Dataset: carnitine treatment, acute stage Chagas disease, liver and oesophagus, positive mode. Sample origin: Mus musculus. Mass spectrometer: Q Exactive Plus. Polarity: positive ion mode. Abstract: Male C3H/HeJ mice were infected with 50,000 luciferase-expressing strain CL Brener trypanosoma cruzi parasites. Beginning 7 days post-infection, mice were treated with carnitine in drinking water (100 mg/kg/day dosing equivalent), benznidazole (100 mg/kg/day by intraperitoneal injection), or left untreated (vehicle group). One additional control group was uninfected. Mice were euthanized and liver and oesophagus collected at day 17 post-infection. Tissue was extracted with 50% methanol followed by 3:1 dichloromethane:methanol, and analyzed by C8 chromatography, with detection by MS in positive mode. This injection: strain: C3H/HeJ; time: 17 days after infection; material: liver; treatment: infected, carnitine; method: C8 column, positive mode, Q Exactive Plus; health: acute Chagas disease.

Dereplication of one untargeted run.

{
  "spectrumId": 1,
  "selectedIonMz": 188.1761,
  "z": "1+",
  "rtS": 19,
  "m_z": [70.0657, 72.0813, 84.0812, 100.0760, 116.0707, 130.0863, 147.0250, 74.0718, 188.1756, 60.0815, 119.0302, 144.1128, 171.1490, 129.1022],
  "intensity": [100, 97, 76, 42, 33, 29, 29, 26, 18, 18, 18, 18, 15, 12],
  "ion": ["C4H8N+", "C4H10N+", "C5H10N+", "C5H10NO+ (loss of C4H12N2)", "", "", "", "", "C9H22N3O+ (precursor)", "C3H10N+", "", "", "C9H19N2O+ (loss of NH3)", "C6H13N2O+ (loss of C3H9N)"]
}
Formula C9H21N3O, ion [M+H]+. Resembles N1-Acetylspermidine (C(CN)CCNCCCNC(C)=O) but not peak for peak; possibly an isomer. Compound class: Organic acids and derivatives / Carboximidic acids and derivatives.

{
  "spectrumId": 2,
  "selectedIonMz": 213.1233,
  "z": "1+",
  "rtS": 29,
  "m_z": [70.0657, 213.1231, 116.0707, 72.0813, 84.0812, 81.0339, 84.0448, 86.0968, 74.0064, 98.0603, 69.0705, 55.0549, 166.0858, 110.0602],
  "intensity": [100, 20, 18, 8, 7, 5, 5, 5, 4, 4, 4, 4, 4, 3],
  "ion": ["C4H8N+", "C10H17N2O3+ (precursor)", "C5H10NO2+ (loss of C5H7NO)", "C4H10N+", "C5H10N+", "C5H5O+", "C4H6NO+", "C5H12N+", "", "", "", "", "", ""]
}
The ion is C10H17N2O3+. Class: Carboxylic acids and derivatives.

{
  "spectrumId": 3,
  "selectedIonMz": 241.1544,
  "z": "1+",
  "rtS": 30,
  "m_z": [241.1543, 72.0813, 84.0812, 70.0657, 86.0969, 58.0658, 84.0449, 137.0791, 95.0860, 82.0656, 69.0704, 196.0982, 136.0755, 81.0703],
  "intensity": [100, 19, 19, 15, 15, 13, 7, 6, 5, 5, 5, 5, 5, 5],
  "ion": ["C12H21N2O3+ (precursor)", "C4H10N+", "C5H10N+", "C4H8N+", "C5H12N+", "C3H8N+", "C4H6NO+", "", "C7H11+", "C5H8N+", "C5H9+", "C10H14NO3+ (loss of C2H7N)", "C8H10NO+", "C6H9+"]
}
The ion is C12H21N2O3+.

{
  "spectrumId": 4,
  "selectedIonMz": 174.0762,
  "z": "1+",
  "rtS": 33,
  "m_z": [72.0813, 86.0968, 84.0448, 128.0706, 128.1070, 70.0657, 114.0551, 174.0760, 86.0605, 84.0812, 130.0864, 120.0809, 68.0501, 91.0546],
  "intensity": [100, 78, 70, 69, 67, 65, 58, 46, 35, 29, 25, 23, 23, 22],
  "ion": ["C4H10N+", "C5H12N+ (loss of C2O4)", "C4H6NO+ (loss of C3H6O3)", "C6H10NO2+ (loss of CH2O2)", "", "C4H8N+", "C5H8NO2+ (loss of C2H4O2)", "C7H12NO4+ (precursor)", "C4H8NO+ (loss of C3H4O3)", "C5H10N+ (loss of C2H2O4)", "C6H12NO2+ (loss of CO2)", "", "C4H6N+", ""]
}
C7H12NO4+; most likely C7H11NO4 as [M+H]+. No structure assigned.

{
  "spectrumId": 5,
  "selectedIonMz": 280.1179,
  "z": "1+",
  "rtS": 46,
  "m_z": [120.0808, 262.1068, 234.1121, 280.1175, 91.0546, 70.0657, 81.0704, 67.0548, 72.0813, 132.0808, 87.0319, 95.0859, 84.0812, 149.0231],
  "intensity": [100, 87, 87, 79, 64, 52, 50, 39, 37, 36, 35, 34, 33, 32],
  "ion": ["C8H10N+", "C14H16NO4+ (loss of H2O)", "C13H16NO3+ (loss of CH2O2)", "C14H18NO5+ (precursor)", "C7H7+", "C4H8N+", "C6H9+", "C5H7+", "C4H10N+", "C9H10N+", "", "C7H11+", "C5H10N+", "C8H5O3+"]
}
The ion is C14H18NO5+.

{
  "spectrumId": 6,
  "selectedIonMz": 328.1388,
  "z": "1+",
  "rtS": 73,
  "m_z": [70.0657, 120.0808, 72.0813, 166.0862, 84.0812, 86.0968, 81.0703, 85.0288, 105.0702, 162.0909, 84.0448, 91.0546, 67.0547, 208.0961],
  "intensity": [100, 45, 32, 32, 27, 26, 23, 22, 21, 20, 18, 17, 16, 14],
  "ion": ["C4H8N+", "C8H10N+", "C4H10N+", "C9H12NO2+", "C5H10N+", "C5H12N+", "C6H9+", "C4H5O2+", "C8H9+", "C10H12NO+", "C4H6NO+", "C7H7+", "C5H7+", "C11H14NO3+"]
}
C15H22NO7+; most likely C15H21NO7 as [M+H]+. No structure assigned.
Ranked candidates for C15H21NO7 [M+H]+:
O=CC(NC(Cc1ccccc1)C(=O)O)C(O)C(O)C(O)CO: 22%
O=C(O)C(Cc1ccccc1)NC1OC(CO)C(O)C(O)C1O (in silico): 8%
something else: 70%

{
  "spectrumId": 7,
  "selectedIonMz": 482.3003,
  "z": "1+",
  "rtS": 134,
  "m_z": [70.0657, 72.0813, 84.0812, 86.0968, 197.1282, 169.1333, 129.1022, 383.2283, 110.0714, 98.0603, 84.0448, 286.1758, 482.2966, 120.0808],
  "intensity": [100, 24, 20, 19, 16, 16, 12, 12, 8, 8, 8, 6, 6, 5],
  "ion": ["C4H8N+", "C4H10N+", "C5H10N+", "C5H12N+", "C10H17N2O2+", "C9H17N2O+", "C6H13N2O+", "C18H31N4O5+ (loss of C5H9NO)", "C5H8N3+", "C5H8NO+", "C4H6NO+", "C13H24N3O4+", "C23H40N5O6+ (precursor)", "C8H10N+"]
}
C23H40N5O6+; most likely C23H39N5O6 as [M+H]+. No structure assigned. Class: Polypeptides.
Ranked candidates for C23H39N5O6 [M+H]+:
CC(NC(=O)C(NC(=O)C1CCCN1C(=O)C1CCCN1C(=O)C(N)C(C)C)C(C)C)C(=O)O (in silico): 17%
something else: 83%

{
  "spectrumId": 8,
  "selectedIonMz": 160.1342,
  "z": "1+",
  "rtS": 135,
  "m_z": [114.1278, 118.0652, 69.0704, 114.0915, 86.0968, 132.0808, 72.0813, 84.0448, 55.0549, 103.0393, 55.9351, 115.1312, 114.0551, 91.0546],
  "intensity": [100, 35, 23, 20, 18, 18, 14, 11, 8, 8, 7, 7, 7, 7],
  "ion": ["C7H16N+ (loss of CH2O2)", "", "C5H9+ (loss of C3H9NO2)", "C6H12NO+ (loss of C2H6O)", "C5H12N+ (loss of C3H6O2)", "", "C4H10N+ (loss of C4H8O2)", "C4H6NO+ (loss of C4H12O)", "C4H7+", "", "", "", "", ""]
}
The ion is C8H18NO2+. Class: Carboxylic acids and derivatives.

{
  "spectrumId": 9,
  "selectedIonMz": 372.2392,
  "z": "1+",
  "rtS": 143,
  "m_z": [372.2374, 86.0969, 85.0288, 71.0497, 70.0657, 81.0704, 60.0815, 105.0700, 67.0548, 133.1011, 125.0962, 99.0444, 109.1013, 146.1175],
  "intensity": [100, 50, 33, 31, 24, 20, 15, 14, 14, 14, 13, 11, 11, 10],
  "ion": ["C19H34NO6+ (precursor)", "C5H12N+", "C4H5O2+", "C4H7O+", "C4H8N+", "C6H9+", "C3H10N+", "C8H9+", "C5H7+", "C10H13+", "C8H13O+", "C5H7O2+", "C8H13+", "C7H16NO2+"]
}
Fragments are those of a acylcarnitine. Mass fits CAR 12:2;O2, C19H33NO6, as [M+H]+.

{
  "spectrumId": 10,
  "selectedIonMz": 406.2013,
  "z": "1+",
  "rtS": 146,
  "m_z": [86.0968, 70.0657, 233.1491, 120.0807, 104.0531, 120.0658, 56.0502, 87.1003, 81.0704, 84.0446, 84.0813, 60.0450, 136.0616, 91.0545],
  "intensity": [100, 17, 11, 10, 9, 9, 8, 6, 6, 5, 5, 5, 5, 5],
  "ion": ["C5H12N+", "C4H8N+", "C10H21N2O4+", "C8H10N+", "C4H10NS+", "C4H10NO3+", "C3H6N+", "", "C6H9+", "C4H6NO+", "C5H10N+", "C2H6NO+", "C4H10NO4+", "C7H7+"]
}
C17H32N3O6S+; most likely C17H31N3O6S as [M+H]+. No structure assigned. Class: Carboxylic acids and derivatives.
Ranked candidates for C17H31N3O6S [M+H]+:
COC(=O)C(CO)NC(=O)C(CC(C)C)NC(=O)C(CCSC)NC(C)=O (in silico): 17%
something else: 83%

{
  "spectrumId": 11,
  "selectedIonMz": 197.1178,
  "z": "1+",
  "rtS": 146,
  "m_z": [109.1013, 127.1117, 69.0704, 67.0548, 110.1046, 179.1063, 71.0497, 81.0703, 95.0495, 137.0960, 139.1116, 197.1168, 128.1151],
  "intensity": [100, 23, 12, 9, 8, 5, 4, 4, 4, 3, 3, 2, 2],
  "ion": ["C8H13+ (loss of C3H4O3)", "C8H15O+ (loss of C3H2O2)", "C5H9+", "C5H7+", "", "C11H15O2+ (loss of H2O)", "C4H7O+", "", "", "", "", "C11H17O3+ (precursor)", ""]
}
The ion is C11H17O3+.

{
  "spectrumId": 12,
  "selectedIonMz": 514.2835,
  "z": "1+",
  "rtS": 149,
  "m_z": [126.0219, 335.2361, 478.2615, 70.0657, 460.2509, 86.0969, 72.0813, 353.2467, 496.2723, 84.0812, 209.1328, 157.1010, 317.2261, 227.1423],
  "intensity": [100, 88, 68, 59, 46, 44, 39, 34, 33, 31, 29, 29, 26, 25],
  "ion": ["C2H8NO3S+", "C24H31O+", "C26H40NO5S+ (loss of 2 H2O)", "C4H8N+", "C26H38NO4S+ (loss of 3 H2O)", "C5H12N+", "C4H10N+", "C24H33O2+", "C26H42NO6S+ (loss of H2O)", "C5H10N+", "C16H17+", "C12H13+", "C24H29+", "C16H19O+"]
}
The ion is C26H44NO7S+. Class: Steroids and steroid derivatives.
Ranked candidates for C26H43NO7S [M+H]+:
7-oxo-taurodeoxycholate, CC(CCC(=O)NCCS(=O)(=O)O)C1CCC2C3C(=O)CC4CC(O)CCC4(C)C3CC(O)C12C: 20%
something else: 80%

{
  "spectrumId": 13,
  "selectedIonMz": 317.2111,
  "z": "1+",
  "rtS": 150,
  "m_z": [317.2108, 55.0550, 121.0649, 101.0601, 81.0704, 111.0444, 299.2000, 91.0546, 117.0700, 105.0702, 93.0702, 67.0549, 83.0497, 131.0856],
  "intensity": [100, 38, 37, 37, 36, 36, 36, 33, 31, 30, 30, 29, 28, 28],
  "ion": ["C20H29O3+ (precursor)", "C4H7+", "C8H9O+", "C5H9O2+", "C6H9+", "C6H7O2+", "C20H27O2+ (loss of H2O)", "C7H7+", "C9H9+", "C8H9+", "C7H9+", "C5H7+", "C5H7O+", "C10H11+"]
}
The ion is C20H29O3+.

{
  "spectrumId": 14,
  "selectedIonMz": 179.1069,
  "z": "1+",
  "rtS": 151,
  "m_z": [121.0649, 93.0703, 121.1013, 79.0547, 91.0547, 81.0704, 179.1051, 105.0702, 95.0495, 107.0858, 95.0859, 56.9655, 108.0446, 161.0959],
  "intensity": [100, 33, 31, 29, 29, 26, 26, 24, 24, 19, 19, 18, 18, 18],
  "ion": ["C8H9O+ (loss of C3H6O)", "C7H9+ (loss of C4H6O2)", "C9H13+ (loss of C2H2O2)", "C6H7+", "C7H7+ (loss of C4H8O2)", "C6H9+ (loss of C5H6O2)", "C11H15O2+ (precursor)", "C8H9+ (loss of C3H6O2)", "C6H7O+ (loss of C5H8O)", "C8H11+ (loss of C3H4O2)", "C7H11+ (loss of C4H4O2)", "", "", "C11H13O+ (loss of H2O)"]
}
Level 4: C11H15O2+.

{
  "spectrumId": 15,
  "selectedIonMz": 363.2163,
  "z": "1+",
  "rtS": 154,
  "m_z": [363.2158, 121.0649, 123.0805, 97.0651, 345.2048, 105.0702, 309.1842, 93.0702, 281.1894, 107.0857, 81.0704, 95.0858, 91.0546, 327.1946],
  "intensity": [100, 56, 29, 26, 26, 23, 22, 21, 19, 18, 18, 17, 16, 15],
  "ion": ["C21H31O5+ (precursor)", "C8H9O+", "C8H11O+", "C6H9O+", "", "C8H9+", "C21H25O2+ (loss of 3 H2O)", "C7H9+", "C20H25O+ (loss of CH6O4)", "C8H11+", "C6H9+", "C7H11+", "C7H7+", "C21H27O3+ (loss of 2 H2O)"]
}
C21H31O5+; most likely C21H30O5 as [M+H]+. No structure assigned. Class: Steroids and steroid derivatives.
Ranked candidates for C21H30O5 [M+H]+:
Hydrocortisone, CC12CCC(=O)C=C1CCC1C2C(O)CC2(C)C1CCC2(O)C(=O)CO: 13%
6-Hydroxycorticosterone, CC12CCC(=O)C=C1C(O)CC1C2C(O)CC2(C)C(C(=O)CO)CCC12: 7%
CC12CCC(=O)C=C1CCC1C2C(O)CC2(C=O)C(C(O)CO)CCC12: 6%
CC12CCC(=O)C=C1CCC1C2C(O)CC2(C)C(C(=O)C(O)O)CCC12: 5%
something else: 69%

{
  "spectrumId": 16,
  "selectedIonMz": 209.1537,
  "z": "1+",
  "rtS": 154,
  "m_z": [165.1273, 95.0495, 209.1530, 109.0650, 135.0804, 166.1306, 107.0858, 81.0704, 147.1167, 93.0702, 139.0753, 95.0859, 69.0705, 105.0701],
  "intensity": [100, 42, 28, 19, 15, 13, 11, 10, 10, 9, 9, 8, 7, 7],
  "ion": ["C11H17O+ (loss of C2H4O)", "C6H7O+", "C13H21O2+ (precursor)", "C7H9O+", "C9H11O+ (loss of C4H10O)", "", "C8H11+", "C6H9+", "C11H15+ (loss of C2H6O2)", "C7H9+", "C8H11O2+ (loss of C5H10)", "C7H11+", "C5H9+", "C8H9+"]
}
The ion is C13H21O2+.

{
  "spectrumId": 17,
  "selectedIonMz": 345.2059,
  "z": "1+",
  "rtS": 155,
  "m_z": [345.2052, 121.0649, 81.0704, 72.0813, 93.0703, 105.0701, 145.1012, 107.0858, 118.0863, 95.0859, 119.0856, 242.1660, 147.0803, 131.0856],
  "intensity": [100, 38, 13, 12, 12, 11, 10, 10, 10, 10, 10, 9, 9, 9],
  "ion": ["C21H29O4+ (precursor)", "C8H9O+", "C6H9+", "", "C7H9+", "C8H9+", "C11H13+", "C8H11+", "", "C7H11+", "C9H11+", "C17H22O+•", "C10H11O+", "C10H11+"]
}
The ion is C21H29O4+. Class: Steroids and steroid derivatives.
Ranked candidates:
21-hydroxypregn-4-ene-3,11,20-trione, CC12CCC(=O)C=C1CCC1C2C(=O)CC2(C)C(C(=O)CO)CCC12 as [M+H]+: 41%
COC(=O)C1CCC2C3CCC4=CC(=O)CCC4(C)C3C(=O)CC12C as [M+H]+: 7%
18-Deoxyaldosterone, CC12CCC(=O)C=C1CCC1C2C2CC3(CO2)C(C(=O)CO)CCC13 as [M+H]+: 5%
O=C1C=C2CCC3C(CCC4(CO)C(C(=O)CO)CCC34)C2(CO)CC1 as [M+H-H2O]+: 3%
Formebolone, CC12C=C(C=O)C(=O)C=C1CCC1C2C(O)CC2(C)C1CCC2(C)O as [M+H]+: 3%
something else: 41%

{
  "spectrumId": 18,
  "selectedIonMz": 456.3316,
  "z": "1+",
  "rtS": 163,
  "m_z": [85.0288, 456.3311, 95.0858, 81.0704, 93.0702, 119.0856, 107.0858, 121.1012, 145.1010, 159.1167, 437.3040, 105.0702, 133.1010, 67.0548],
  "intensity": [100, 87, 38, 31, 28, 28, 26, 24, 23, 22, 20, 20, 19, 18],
  "ion": ["C4H5O2+", "C25H46NO6+ (precursor)", "C7H11+", "C6H9+", "C7H9+", "C9H11+", "C8H11+", "C9H13+", "C11H13+", "C12H15+", "", "C8H9+", "C10H13+", "C5H7+"]
}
[M+H]+ of CAR 18:2;O2, C25H45NO6 (rule-based lipid annotation).

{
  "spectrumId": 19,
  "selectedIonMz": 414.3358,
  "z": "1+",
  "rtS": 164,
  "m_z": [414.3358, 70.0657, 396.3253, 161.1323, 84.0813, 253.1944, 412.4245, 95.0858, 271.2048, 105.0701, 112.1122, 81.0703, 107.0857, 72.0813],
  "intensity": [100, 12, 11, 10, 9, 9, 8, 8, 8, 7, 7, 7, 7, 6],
  "ion": ["C27H44NO2+ (precursor)", "C4H8N+", "C27H42NO+ (loss of H2O)", "C12H17+", "C5H10N+", "C19H25+", "", "C7H11+", "C19H27O+", "C8H9+", "C7H14N+", "C6H9+", "C8H11+", "C4H10N+"]
}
C27H44NO2+; most likely C27H43NO2 as [M+H]+. No structure assigned. Class: Steroids and steroid derivatives.

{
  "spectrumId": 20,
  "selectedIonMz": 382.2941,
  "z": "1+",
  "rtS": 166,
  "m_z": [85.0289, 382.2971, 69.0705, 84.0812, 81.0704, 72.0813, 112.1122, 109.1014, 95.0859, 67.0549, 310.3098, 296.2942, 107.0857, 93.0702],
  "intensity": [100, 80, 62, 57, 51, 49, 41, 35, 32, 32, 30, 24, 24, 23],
  "ion": ["C4H5O2+", "C22H40NO4+ (precursor)", "C5H9+", "C5H10N+", "C6H9+", "C4H10N+", "C7H14N+", "C8H13+", "C7H11+", "C5H7+", "C20H40NO+ (loss of C2O3)", "C19H38NO+ (loss of C3H2O3)", "C8H11+", "C7H9+"]
}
The ion is C22H40NO4+.

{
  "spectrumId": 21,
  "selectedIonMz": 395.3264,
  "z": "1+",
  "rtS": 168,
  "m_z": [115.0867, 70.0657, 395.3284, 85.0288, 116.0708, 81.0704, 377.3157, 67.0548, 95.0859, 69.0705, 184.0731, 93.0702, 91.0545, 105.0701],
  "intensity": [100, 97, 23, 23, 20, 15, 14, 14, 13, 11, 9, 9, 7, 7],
  "ion": ["C5H11N2O+", "C4H8N+", "C23H43N2O3+ (precursor)", "", "C5H10NO2+", "C6H9+", "C23H41N2O2+ (loss of H2O)", "C5H7+", "C7H11+", "C5H9+", "", "C7H9+", "C7H7+", "C8H9+"]
}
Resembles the [M+H]+ spectrum of FA 17:1 amide of ornithine (m/z 383.3268); the precursor differs by +C. Likely C23H42N2O3, observed as [M+H]+. The link is tentative.

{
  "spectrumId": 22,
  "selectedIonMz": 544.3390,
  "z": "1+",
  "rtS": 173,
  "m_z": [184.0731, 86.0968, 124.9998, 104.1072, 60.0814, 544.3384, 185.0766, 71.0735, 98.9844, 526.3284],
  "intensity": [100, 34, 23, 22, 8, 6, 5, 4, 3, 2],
  "ion": ["", "C5H12N+", "", "C5H14NO+", "C3H10N+", "C26H52NNaO7P+ (precursor)", "", "", "", ""]
}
The ion is C26H52NNaO7P+. Class: Glycerophospholipids. This ion alone may not settle the call.

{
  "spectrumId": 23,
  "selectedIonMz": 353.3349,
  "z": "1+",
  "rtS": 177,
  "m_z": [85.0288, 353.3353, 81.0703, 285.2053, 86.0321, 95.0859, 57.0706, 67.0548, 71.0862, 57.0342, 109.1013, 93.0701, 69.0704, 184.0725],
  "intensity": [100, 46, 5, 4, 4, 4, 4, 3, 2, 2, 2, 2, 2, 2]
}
Not annotated.

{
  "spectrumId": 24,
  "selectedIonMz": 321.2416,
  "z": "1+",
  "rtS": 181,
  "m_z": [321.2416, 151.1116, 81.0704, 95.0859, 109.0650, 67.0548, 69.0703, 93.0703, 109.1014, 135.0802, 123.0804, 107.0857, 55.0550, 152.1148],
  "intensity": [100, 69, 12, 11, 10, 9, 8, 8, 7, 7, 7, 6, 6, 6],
  "ion": ["C20H33O3+ (precursor)", "C10H15O+", "C6H9+", "C7H11+", "C7H9O+", "C5H7+", "C5H9+", "C7H9+", "C8H13+", "C9H11O+", "C8H11O+", "C8H11+", "C4H7+", ""]
}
The ion is C20H33O3+.
Ranked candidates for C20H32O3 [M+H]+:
11-(3,4-dimethyl-5-propylfuran-2-yl)undec-10-enoic acid, CCCc1oc(C=CCCCCCCCCC(=O)O)c(C)c1C: 50%
something else: 50%

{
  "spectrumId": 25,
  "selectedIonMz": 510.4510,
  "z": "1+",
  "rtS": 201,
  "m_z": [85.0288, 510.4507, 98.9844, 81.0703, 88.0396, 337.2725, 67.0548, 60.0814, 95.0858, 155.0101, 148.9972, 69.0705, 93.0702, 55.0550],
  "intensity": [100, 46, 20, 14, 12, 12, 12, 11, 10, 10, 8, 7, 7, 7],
  "ion": ["C4H5O2+", "C31H60NO4+ (precursor)", "", "C6H9+", "C3H6NO2+", "", "C5H7+", "C3H10N+", "C7H11+", "", "", "C5H9+", "C7H9+", "C4H7+"]
}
The ion is C31H60NO4+. Class: Fatty Acyls.

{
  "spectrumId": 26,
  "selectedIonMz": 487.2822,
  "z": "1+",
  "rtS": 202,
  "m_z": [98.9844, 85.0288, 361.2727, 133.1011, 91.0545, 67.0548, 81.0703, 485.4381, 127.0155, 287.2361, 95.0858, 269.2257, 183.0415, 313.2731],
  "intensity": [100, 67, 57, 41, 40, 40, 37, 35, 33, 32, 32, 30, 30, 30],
  "ion": ["H4O4P+", "C4H5O2+", "C23H37O3+", "C10H13+", "C7H7+", "C5H7+", "C6H9+", "", "C2H8O4P+", "C20H31O+", "C7H11+", "C20H29+", "C5H12O5P+", "C19H37O3+"]
}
C25H44O7P+; most likely C25H43O7P as [M+H]+. No structure assigned. Class: Glycerophospholipids.
Ranked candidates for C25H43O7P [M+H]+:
CCCCCC=CCC=CCC=CCC=CCCCC(=O)OCC(O)COP(=O)(O)OCC (in silico): 17%
CCCCCC=CCC=CCC=CCC=CCCCC(=O)OC(CO)COP(=O)(O)OCC (in silico): 4%
something else: 79%

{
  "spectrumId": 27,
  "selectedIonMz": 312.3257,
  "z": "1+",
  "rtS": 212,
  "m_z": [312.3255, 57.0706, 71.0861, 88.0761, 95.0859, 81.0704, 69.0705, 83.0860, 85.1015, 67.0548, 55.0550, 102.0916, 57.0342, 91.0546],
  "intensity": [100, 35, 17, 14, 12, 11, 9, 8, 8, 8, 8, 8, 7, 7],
  "ion": ["C20H42NO+ (precursor)", "C4H9+", "C5H11+", "C4H10NO+", "C7H11+", "C6H9+", "C5H9+", "C6H11+", "C6H13+", "C5H7+", "C4H7+", "C5H12NO+", "C3H5O+", ""]
}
C20H42NO+; most likely C20H41NO as [M+H]+. No structure assigned.
Ranked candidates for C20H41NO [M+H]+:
Icosanamide, CCCCCCCCCCCCCCCCCCCC(N)=O: 13%
something else: 87%

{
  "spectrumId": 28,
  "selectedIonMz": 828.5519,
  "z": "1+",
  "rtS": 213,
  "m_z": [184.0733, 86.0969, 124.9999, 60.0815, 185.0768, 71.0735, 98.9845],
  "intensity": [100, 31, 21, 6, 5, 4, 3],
  "ion": ["C5H15NO4P+", "C5H12N+", "C2H6O4P+", "C3H10N+", "", "", ""]
}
phosphatidylcholine; PC 40:9; C48H78NO8P; [M+H]+.

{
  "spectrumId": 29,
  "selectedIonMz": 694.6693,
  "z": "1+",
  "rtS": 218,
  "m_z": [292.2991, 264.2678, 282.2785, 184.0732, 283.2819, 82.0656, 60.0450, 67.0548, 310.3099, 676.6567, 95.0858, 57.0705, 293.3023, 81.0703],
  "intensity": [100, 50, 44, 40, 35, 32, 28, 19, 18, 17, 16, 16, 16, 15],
  "ion": ["C20H38N+", "C18H34N+", "C18H36NO+", "", "", "C5H8N+", "C2H6NO+", "C5H7+", "C20H40NO+", "", "C7H11+", "C4H9+", "", "C6H9+"]
}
Ion C44H88NO4+; neutral C44H87NO4, RDBE 2; structure open.

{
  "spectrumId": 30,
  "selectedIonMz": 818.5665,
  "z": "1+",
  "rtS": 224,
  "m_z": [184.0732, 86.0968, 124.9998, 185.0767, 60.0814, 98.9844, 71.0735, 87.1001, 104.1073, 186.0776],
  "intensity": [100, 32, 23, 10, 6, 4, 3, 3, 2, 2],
  "ion": ["", "C5H12N+", "", "", "C3H10N+", "", "", "", "", ""]
}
The ion is C45H82NNaO8P+. Class: Glycerophospholipids. This ion alone may not settle the call.

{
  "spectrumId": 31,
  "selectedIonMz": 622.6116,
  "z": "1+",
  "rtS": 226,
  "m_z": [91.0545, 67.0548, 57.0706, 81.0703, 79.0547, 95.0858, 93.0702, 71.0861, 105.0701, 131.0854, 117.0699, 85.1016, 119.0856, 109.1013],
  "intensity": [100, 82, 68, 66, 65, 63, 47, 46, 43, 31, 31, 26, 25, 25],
  "ion": ["C7H7+", "C5H7+", "C4H9+", "C6H9+", "C6H7+", "C7H11+", "C7H9+", "C5H11+", "C8H9+", "C10H11+", "C9H9+", "C6H13+", "C9H11+", "C8H13+"]
}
The ion is C40H80NO3+.

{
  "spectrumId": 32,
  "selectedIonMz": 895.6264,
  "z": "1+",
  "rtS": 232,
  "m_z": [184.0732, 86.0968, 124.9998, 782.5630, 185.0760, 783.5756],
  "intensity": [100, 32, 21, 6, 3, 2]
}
Not annotated.

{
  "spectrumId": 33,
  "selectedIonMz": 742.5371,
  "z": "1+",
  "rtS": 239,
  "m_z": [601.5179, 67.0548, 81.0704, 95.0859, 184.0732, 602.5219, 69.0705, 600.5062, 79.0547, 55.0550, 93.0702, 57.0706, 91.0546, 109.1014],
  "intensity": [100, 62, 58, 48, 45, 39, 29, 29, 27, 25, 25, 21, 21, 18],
  "ion": ["C37H70NaO4+", "C5H7+", "C6H9+", "C7H11+", "", "", "C5H9+", "", "C6H7+", "C4H7+", "C7H9+", "C4H9+", "C7H7+", "C8H13+"]
}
The ion is C39H78NNaO8P+. Class: Glycerophospholipids. This ion alone may not settle the call.
